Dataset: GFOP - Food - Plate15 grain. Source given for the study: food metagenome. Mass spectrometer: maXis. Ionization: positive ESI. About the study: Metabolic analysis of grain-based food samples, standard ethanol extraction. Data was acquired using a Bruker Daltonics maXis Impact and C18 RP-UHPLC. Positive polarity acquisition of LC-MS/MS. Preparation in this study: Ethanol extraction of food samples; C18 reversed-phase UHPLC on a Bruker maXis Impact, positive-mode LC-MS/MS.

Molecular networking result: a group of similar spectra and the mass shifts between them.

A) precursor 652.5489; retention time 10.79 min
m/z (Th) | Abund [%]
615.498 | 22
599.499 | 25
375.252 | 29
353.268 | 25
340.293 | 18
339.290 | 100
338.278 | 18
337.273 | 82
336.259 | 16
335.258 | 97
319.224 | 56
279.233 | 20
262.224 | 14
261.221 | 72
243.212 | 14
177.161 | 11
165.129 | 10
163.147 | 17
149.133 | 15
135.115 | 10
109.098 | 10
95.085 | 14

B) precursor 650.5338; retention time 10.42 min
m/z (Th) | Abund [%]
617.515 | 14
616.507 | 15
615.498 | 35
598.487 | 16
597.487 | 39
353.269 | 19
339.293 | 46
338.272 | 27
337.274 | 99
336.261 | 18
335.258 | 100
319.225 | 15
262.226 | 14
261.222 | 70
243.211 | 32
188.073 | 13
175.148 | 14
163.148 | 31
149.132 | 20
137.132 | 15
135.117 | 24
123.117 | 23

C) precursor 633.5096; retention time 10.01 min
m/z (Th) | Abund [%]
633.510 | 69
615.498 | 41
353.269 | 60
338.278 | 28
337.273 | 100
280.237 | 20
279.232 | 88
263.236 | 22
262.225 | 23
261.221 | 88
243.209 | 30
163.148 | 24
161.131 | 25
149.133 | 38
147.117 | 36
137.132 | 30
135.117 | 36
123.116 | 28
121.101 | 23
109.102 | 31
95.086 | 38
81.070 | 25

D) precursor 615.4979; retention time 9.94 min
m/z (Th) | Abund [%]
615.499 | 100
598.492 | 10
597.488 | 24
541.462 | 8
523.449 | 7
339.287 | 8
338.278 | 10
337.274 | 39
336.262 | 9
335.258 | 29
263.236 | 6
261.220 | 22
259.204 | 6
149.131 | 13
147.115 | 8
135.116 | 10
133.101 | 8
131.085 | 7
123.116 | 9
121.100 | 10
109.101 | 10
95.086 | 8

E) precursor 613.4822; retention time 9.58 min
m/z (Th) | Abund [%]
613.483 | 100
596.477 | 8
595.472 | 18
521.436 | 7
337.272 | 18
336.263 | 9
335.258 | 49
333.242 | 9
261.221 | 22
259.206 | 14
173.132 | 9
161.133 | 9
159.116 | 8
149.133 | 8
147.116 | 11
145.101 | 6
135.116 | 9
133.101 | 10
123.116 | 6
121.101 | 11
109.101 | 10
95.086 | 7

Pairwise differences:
E to D: +2.016, +H2
D to C: +18.012, +H2O
D to B: +35.036, +H5NO
B to A: +2.015, +H2

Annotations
D: Peaks explained: 597.488 C39H65O4+, 337.274 C21H37O3+, 335.258 C21H35O3+. Ion formula probably C39H67O5+.
E: Composition C39H65O5+; not identified further.
C: Composition C39H69O6+; not identified further.
B: Fragments: 615.498 C39H67O5+, 597.487 C39H65O4+, 337.274 C21H37O3+, 335.258 C21H35O3+, 261.222 C18H29O+, 243.211 C18H27+. Composition C39H72NO6+; not identified further.
A: Composition C39H74NO6+; not identified further.
